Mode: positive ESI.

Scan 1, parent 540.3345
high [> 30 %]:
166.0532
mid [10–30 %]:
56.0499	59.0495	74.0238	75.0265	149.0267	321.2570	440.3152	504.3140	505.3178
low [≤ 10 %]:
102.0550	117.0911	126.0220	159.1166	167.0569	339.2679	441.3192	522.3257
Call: Ion formula probably C29H50NO6S+. tR 255 s.

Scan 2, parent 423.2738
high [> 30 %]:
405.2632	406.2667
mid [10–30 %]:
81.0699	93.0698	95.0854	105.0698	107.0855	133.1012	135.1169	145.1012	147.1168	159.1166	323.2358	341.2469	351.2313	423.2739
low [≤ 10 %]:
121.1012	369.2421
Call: Assigned ions: 405.2632 C24H37O5+, 341.2469 C23H33O2+, 95.0854 C7H11+, 93.0698 C7H9+. C24H39O6+; most likely C24H38O6 as [M+H]+. No structure assigned. tR 257 s.

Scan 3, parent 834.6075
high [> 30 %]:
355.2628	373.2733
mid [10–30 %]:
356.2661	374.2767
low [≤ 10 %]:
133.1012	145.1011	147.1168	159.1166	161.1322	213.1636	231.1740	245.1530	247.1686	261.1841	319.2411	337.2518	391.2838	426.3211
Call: The ion is C48H84NO10+. tR 259 s.

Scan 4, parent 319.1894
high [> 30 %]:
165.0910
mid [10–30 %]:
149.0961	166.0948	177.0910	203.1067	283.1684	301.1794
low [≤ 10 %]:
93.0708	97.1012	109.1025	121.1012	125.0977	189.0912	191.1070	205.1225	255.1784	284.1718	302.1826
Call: The ion is C19H27O4+. tR 260 s.

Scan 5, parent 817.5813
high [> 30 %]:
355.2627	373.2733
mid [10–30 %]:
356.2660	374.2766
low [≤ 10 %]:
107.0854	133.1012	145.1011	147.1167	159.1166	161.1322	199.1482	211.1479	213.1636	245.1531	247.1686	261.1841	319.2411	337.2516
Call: Main product ions: 373.2733 C24H37O3+, 355.2627 C24H35O2+, 337.2516 C24H33O+, 247.1686 C16H23O2+, 213.1636 C16H21+, 159.1166 C12H15+. The ion is C48H81O10+. tR 262 s.
Candidates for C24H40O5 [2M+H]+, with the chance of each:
  0.30 cholic acid, CC(CCC(=O)O)C1CCC2C3C(O)CC4CC(O)CCC4(C)C3CC(O)C12C
  0.70 something else

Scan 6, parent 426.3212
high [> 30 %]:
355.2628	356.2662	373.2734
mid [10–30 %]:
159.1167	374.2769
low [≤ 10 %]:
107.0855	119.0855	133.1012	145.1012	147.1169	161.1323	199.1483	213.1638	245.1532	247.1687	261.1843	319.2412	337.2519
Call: Fragments: 373.2734 C24H37O3+, 355.2628 C24H35O2+, 337.2519 C24H33O+, 213.1638 C16H21+, 159.1167 C12H15+, 147.1169 C11H15+. Putatively cholic acid (C24H40O5, [M+NH4]+): C1(O)CCC2(C)C(C1)CC(O)C1C2CC(O)C2(C)C(C(C)CCC(=O)O)CCC12 No standard was run, so an isomer is possible. tR 264 s.

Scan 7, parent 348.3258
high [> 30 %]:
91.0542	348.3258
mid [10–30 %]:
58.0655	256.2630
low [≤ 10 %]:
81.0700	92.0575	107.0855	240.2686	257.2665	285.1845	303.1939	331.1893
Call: C23H42NO+; most likely C23H42NO as [M]+. No structure assigned. tR 265 s.
Candidates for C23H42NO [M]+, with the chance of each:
  0.18 C[N+](C)(CCCCCCCCCCCCCCO)Cc1ccccc1 (in silico)
  0.82 something else

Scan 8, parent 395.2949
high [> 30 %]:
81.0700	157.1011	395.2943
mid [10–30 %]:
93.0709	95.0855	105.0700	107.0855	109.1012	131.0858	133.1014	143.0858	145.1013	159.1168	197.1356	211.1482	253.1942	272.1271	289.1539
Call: The ion is C27H39O2+. Likely class: Steroids and steroid derivatives. tR 266 s.

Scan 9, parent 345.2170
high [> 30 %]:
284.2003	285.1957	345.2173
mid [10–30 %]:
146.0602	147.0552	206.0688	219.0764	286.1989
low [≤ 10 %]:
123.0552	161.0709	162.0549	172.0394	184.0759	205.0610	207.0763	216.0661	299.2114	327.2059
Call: Fragments: 285.1957 C18H25N2O+, 284.2003 C19H26NO+. C20H29N2O3+; most likely C20H28N2O3 as [M+H]+. No structure assigned. tR 268 s.

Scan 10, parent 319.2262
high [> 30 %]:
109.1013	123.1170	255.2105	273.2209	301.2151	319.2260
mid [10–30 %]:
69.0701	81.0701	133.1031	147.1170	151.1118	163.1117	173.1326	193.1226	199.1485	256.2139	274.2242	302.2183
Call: The ion is C20H31O3+. Likely class: Prenol lipids. tR 268 s.

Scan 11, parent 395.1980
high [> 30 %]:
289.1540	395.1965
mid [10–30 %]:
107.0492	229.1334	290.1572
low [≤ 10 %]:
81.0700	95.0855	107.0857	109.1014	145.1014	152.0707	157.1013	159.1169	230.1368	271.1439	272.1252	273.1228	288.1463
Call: C23H27N2O4+; most likely C23H26N2O4 as [M+H]+. No structure assigned. tR 270 s.

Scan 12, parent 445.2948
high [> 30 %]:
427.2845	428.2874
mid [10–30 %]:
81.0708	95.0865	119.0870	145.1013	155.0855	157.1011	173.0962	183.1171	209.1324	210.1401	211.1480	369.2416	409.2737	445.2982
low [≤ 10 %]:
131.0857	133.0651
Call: The ion is C27H41O5+. tR 271 s.

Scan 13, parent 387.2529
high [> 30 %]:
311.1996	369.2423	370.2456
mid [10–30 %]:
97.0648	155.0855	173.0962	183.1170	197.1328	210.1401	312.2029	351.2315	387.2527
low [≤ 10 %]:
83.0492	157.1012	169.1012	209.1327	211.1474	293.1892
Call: The ion is C24H35O4+. Likely class: Steroids and steroid derivatives. tR 271 s.
Candidates, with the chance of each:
  0.30 12alpha-hydroxy-3-oxochola-4,6-dien-24-oate, CC(CCC(=O)O)C1CCC2C3C=CC4=CC(=O)CCC4(C)C3CC(O)C12C as [M+H]+
  0.05 7alpha,12alpha-dihydroxy-3-oxochol-4-en-24-oate, CC(CCC(=O)O)C1CCC2C3C(O)CC4=CC(=O)CCC4(C)C3CC(O)C12C as [M+H-H2O]+
  0.65 something else

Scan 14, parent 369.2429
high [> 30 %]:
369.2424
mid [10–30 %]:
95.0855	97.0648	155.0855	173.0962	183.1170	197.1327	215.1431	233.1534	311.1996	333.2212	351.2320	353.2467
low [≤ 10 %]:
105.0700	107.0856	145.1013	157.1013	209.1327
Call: The ion is C24H33O3+. Co-elutes with scan 12, which gives this ion as a fragment: possibly formed in the source. tR 271 s.

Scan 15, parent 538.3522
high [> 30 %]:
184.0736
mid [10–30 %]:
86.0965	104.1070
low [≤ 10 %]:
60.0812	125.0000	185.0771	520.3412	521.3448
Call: Lipid LPC 18:1;O (C26H52NO8P, [M+H]+); chains and positions are not fixed. tR 271 s.

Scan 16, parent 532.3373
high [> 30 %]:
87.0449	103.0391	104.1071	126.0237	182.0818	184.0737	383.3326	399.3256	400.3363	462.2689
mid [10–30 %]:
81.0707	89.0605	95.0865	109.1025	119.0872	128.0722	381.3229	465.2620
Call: Fragment formulas: 184.0737 C5H15NO4P+, 104.1071 C5H14NO+, 103.0391 C4H7O3+. Fragments are those of a lysophosphatidylcholine. Mass fits LPC 19:3, C27H50NO7P, as [M+H]+. The chain is known only by its carbons and double bonds. tR 272 s.

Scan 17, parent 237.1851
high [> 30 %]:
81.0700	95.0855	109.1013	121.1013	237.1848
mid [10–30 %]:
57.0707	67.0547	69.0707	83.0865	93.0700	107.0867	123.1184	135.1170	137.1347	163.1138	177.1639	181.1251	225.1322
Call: The ion is C15H25O2+. tR 274 s.

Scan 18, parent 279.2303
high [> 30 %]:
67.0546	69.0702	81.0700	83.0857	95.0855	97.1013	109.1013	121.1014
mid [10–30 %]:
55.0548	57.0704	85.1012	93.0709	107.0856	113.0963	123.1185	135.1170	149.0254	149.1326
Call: The ion is C18H31O2+. tR 275 s.

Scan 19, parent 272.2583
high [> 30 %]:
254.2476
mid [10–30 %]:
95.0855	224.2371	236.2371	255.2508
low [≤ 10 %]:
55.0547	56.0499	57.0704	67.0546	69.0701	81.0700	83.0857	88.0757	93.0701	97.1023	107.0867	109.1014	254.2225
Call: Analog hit: SPB 17:1;O2 | [M+H]+ | delta -14.0157 | -CH2. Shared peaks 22, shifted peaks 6. Ion C16H34NO2+, neutral C16H33NO2. Suggests one CH2 fewer (demethylated form or lower homolog). The link is tentative. tR 275 s.

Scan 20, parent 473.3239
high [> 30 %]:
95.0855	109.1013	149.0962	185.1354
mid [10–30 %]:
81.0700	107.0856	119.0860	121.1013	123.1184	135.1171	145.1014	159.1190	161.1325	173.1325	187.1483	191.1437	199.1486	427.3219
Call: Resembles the [M+H-H2O]+ spectrum of Asiatic Acid (CC1CCC2(C(=O)O)CCC3(C)C(=CCC4C5(C)CC(O)C(O)C(C)(CO)C5CCC43C)C2C1C, m/z 471.3469); the precursor differs by +O -CH2. 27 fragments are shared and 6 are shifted. Ion formula C29H45O5+. The scaffold is a hypothesis. tR 277 s.

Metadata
Sample origin: Mus musculus
Instrument: Q-Exactive
Preparation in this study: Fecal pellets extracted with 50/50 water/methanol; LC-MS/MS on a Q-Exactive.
Run details: time: collection 6; latitude and longitude as deposited: 32.84 N, 117.26 W; treatment: room air control; material: feces; genotype: LDLR knockout; cage: 7; dose: 6 weeks; medium: high-fat diet; extract: 50/50 water/methanol; setting: On counter
Study: Mouse Fecal Metabolites
Repository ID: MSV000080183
